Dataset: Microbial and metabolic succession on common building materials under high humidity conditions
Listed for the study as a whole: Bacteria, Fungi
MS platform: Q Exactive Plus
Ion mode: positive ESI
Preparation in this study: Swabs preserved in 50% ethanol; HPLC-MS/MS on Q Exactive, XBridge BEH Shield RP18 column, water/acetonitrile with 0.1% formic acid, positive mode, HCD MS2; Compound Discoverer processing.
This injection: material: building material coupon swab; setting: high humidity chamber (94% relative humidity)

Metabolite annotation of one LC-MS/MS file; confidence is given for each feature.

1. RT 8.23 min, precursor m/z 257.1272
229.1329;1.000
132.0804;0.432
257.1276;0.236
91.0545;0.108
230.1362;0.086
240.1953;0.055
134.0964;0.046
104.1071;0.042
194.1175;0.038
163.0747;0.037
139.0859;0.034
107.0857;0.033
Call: The ion is C15H17N2O2+. Class: Carboxylic acids and derivatives.
Annotated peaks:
- m/z 91.0545 C7H7+
- m/z 132.0804 C9H10N+
- m/z 134.0964 C9H12N+
- m/z 229.1329 C14H17N2O+ loss of CO
- m/z 257.1276 C15H17N2O2+ (precursor)

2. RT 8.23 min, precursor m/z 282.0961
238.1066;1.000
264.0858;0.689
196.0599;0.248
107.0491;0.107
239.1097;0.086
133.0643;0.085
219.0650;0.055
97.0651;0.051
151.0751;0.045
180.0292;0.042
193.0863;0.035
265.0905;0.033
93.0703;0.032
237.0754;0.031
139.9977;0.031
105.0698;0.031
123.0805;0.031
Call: Likely formula C13H15NO6 ([M+H]+, ion C13H16NO6+).
Annotated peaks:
- m/z 97.0651 C6H9O+
- m/z 107.0491 C7H7O+
- m/z 133.0643 C9H9O+
- m/z 151.0751 C9H11O2+
- m/z 180.0292 C8H6NO4+
- m/z 196.0599 C9H10NO4+ loss of C4H6O2
- m/z 219.0650 C12H11O4+ loss of CH5NO2
- m/z 238.1066 C12H16NO4+ loss of CO2
- m/z 264.0858 C13H14NO5+ loss of H2O

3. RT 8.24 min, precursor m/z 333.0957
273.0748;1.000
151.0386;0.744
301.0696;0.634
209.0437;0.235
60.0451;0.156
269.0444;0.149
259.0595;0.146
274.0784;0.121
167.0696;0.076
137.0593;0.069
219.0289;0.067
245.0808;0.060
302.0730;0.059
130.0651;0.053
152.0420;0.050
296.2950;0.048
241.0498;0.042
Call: Likely formula C17H16O7 ([M+H]+, ion C17H17O7+).
Annotated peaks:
- m/z 137.0593 C8H9O2+
- m/z 151.0386 C8H7O3+
- m/z 167.0696 C9H11O3+
- m/z 209.0437 C10H9O5+
- m/z 219.0289 C11H7O5+
- m/z 241.0498 C14H9O4+ loss of C3H8O3
- m/z 245.0808 C14H13O4+ loss of C3H4O3
- m/z 259.0595 C14H11O5+ loss of C3H6O2
- m/z 269.0444 C15H9O5+ loss of C2H8O2
- m/z 273.0748 C15H13O5+ loss of C2H4O2
- m/z 301.0696 C16H13O6+ loss of CH4O
Ranked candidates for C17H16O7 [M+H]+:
- 0.17 Dihydro-bisdechlorogeodin, COC(=O)C1CC(=O)C=C(OC)C12Oc1cc(C)cc(O)c1C2=O
- 0.05 COC(=O)C12Oc3cc(C)cc(O)c3C(=O)C1CC(=O)C=C2OC
- 0.78 not listed

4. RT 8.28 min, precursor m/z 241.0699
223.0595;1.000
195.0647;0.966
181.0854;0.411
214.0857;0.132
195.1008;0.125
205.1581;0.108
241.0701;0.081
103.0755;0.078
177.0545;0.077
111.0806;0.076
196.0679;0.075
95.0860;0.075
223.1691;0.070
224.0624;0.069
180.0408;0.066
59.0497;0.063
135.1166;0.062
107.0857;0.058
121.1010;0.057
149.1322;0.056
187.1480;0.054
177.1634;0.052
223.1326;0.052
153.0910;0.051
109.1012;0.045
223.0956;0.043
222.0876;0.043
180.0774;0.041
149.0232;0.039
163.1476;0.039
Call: Likely formula C11H12O6 ([M+H]+, ion C11H13O6+).
Annotated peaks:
- m/z 59.0497 C3H7O+
- m/z 95.0860 C7H11+
- m/z 107.0857 C8H11+
- m/z 109.1012 C8H13+
- m/z 111.0806 C7H11O+
- m/z 153.0910 C9H13O2+ loss of C2O4
- m/z 177.0545 C10H9O3+ loss of CH2O2 + H2O
- m/z 195.0647 C10H11O4+ loss of CH2O2
- m/z 223.0595 C11H11O5+ loss of H2O
- m/z 241.0701 C11H13O6+ (precursor)

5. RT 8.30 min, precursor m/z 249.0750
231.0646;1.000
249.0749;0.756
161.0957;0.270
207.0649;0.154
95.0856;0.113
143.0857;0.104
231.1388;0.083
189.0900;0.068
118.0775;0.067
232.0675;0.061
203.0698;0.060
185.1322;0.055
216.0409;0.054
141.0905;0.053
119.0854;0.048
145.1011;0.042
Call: The ion is C13H13O5+.
Annotated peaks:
- m/z 119.0854 C9H11+
- m/z 143.0857 C11H11+
- m/z 161.0957 C11H13O+ loss of C2O4
- m/z 203.0698 C12H11O3+ loss of CH2O2
- m/z 207.0649 C11H11O4+ loss of C2H2O
- m/z 231.0646 C13H11O4+ loss of H2O
- m/z 249.0749 C13H13O5+ (precursor)

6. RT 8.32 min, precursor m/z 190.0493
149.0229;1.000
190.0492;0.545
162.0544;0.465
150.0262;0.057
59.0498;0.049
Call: The ion is C10H8NO3+.
Annotated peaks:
- m/z 149.0229 C8H5O3+ loss of C2H3N
- m/z 162.0544 C9H8NO2+ loss of CO
- m/z 190.0492 C10H8NO3+ (precursor)

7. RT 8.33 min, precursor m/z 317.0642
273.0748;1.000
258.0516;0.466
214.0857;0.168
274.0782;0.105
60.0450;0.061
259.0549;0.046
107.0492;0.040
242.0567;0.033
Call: The ion is C16H13O7+.
Annotated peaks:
- m/z 107.0492 C7H7O+
- m/z 258.0516 C14H10O5+•
- m/z 273.0748 C15H13O5+ loss of CO2

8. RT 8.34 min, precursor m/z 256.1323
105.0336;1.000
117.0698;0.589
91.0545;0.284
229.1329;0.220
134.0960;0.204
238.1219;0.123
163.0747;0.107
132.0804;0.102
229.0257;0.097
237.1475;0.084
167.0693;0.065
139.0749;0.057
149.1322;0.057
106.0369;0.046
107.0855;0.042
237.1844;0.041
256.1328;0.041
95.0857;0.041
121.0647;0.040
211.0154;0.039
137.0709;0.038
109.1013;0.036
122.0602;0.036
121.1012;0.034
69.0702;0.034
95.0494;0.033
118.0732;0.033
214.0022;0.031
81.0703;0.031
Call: Level 3: C16H17NO2 | [M+H]+ | N-Benzoyl-L-phenylalaninol or isomer | O=C(NC(CO)Cc1ccccc1)c1ccccc1. Compound class: Benzenoids / Benzene and substituted derivatives.
Annotated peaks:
- m/z 91.0545 C7H7+
- m/z 95.0494 C6H7O+
- m/z 105.0336 C7H5O+
- m/z 117.0698 C9H9+
- m/z 122.0602 C7H8NO+
- m/z 134.0960 C9H12N+
- m/z 238.1219 C16H16NO+ loss of H2O
- m/z 256.1328 C16H18NO2+ (precursor)

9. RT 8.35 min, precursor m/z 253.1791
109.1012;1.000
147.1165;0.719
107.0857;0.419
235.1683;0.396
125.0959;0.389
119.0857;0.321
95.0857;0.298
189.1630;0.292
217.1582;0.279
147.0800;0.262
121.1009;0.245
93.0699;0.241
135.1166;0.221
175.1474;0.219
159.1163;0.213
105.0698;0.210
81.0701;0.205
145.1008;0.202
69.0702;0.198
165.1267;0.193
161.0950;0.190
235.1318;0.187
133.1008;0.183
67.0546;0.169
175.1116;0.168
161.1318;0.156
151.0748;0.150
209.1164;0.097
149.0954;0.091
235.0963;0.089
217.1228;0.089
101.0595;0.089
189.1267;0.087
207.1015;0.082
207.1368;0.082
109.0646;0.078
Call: Likely formula C15H24O3 ([M+H]+, ion C15H25O3+).
Annotated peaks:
- m/z 67.0546 C5H7+
- m/z 69.0702 C5H9+
- m/z 81.0701 C6H9+
- m/z 93.0699 C7H9+
- m/z 95.0857 C7H11+
- m/z 101.0595 C5H9O2+
- m/z 105.0698 C8H9+
- m/z 107.0857 C8H11+
- m/z 109.0646 C7H9O+
- m/z 109.1012 C8H13+
- m/z 119.0857 C9H11+
- m/z 121.1009 C9H13+
- m/z 125.0959 C8H13O+
- m/z 133.1008 C10H13+
- m/z 135.1166 C10H15+
- m/z 147.1165 C11H15+
- m/z 149.0954 C10H13O+
- m/z 151.0748 C9H11O2+
- m/z 159.1163 C12H15+ loss of C3H10O3
- m/z 161.1318 C12H17+ loss of C3H8O3
- m/z 165.1267 C11H17O+ loss of C4H8O2
- m/z 175.1116 C12H15O+ loss of C3H10O2
- m/z 175.1474 C13H19+ loss of C2H6O3
- m/z 189.1267 C13H17O+ loss of C2H8O2
- m/z 189.1630 C14H21+ loss of CH2O2 + H2O
- m/z 209.1164 C12H17O3+ loss of C3H8
- m/z 217.1582 C15H21O+ loss of 2 H2O
- m/z 235.1683 C15H23O2+ loss of H2O

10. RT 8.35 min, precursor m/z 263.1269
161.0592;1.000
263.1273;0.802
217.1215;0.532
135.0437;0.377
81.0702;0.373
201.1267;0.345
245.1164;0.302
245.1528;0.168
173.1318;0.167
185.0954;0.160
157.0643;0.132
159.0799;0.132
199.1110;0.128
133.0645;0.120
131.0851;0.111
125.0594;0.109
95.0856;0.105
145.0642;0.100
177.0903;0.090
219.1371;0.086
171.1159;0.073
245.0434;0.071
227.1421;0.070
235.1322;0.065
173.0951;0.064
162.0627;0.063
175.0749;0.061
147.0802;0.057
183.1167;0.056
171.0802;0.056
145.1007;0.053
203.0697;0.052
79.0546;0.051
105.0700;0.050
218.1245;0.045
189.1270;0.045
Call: The ion is C15H19O4+.
Annotated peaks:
- m/z 79.0546 C6H7+
- m/z 81.0702 C6H9+
- m/z 95.0856 C7H11+
- m/z 105.0700 C8H9+
- m/z 125.0594 C7H9O2+
- m/z 131.0851 C10H11+
- m/z 133.0645 C9H9O+
- m/z 135.0437 C8H7O2+
- m/z 145.0642 C10H9O+
- m/z 145.1007 C11H13+
- m/z 147.0802 C10H11O+
- m/z 157.0643 C11H9O+
- m/z 159.0799 C11H11O+
- m/z 161.0592 C10H9O2+
- m/z 171.0802 C12H11O+ loss of C3H8O3
- m/z 171.1159 C13H15+ loss of C2H4O4
- m/z 173.0951 C12H13O+ loss of C3H6O3
- m/z 173.1318 C13H17+ loss of C2H2O4
- m/z 175.0749 C11H11O2+ loss of C4H8O2
- m/z 177.0903 C11H13O2+ loss of C4H6O2
- m/z 183.1167 C14H15+ loss of CH4O4
- m/z 185.0954 C13H13O+ loss of C2H6O3
- m/z 189.1270 C13H17O+ loss of C2H2O3
- m/z 199.1110 C14H15O+ loss of CH2O2 + H2O
- m/z 201.1267 C14H17O+ loss of CH2O3
- m/z 203.0697 C12H11O3+ loss of C3H8O
- m/z 217.1215 C14H17O2+ loss of CH2O2
- m/z 219.1371 C14H19O2+ loss of CO2
- m/z 235.1322 C14H19O3+ loss of CO
- m/z 245.1164 C15H17O3+ loss of H2O
- m/z 263.1273 C15H19O4+ (precursor)

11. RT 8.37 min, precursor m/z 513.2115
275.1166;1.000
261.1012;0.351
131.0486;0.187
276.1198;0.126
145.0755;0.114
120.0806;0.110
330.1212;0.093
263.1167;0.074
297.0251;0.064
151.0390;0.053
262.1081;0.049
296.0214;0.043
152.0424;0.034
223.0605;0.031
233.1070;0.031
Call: Likely formula C29H28N4O5 ([M+H]+, ion C29H29N4O5+). Class: Carboxylic acids and derivatives.
Annotated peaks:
- m/z 120.0806 C8H10N+
- m/z 131.0486 C9H7O+
- m/z 145.0755 C9H9N2+
- m/z 151.0390 C8H7O3+
- m/z 261.1012 C17H13N2O+
- m/z 262.1081 C14H16NO4+
- m/z 263.1167 C17H15N2O+
- m/z 275.1166 C18H15N2O+

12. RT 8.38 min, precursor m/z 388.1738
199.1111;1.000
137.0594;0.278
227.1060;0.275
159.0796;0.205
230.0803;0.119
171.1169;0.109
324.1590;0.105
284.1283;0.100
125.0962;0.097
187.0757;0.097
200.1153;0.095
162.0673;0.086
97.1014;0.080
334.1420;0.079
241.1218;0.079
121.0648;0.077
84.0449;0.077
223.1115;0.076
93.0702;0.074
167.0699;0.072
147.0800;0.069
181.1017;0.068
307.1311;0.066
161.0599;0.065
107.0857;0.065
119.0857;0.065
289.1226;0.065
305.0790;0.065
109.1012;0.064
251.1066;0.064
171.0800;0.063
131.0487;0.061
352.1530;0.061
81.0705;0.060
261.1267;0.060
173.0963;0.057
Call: The ion is C21H26NO6+.
Annotated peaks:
- m/z 81.0705 C6H9+
- m/z 84.0449 C4H6NO+
- m/z 93.0702 C7H9+
- m/z 97.1014 C7H13+
- m/z 107.0857 C8H11+
- m/z 109.1012 C8H13+
- m/z 119.0857 C9H11+
- m/z 121.0648 C8H9O+
- m/z 125.0962 C8H13O+
- m/z 131.0487 C9H7O+
- m/z 137.0594 C8H9O2+
- m/z 147.0800 C10H11O+
- m/z 159.0796 C11H11O+
- m/z 161.0599 C10H9O2+
- m/z 167.0699 C9H11O3+
- m/z 171.0800 C12H11O+
- m/z 171.1169 C13H15+
- m/z 173.0963 C12H13O+
- m/z 181.1017 C14H13+
- m/z 187.0757 C12H11O2+
- m/z 199.1111 C14H15O+
- m/z 223.1115 C16H15O+
- m/z 227.1060 C15H15O2+
- m/z 230.0803 C13H12NO3+
- m/z 241.1218 C16H17O2+
- m/z 251.1066 C17H15O2+
- m/z 261.1267 C19H17O+
- m/z 284.1283 C17H18NO3+
- m/z 289.1226 C20H17O2+ loss of CH9NO4
- m/z 324.1590 C20H22NO3+ loss of CH2O2 + H2O
- m/z 352.1530 C21H22NO4+ loss of 2 H2O
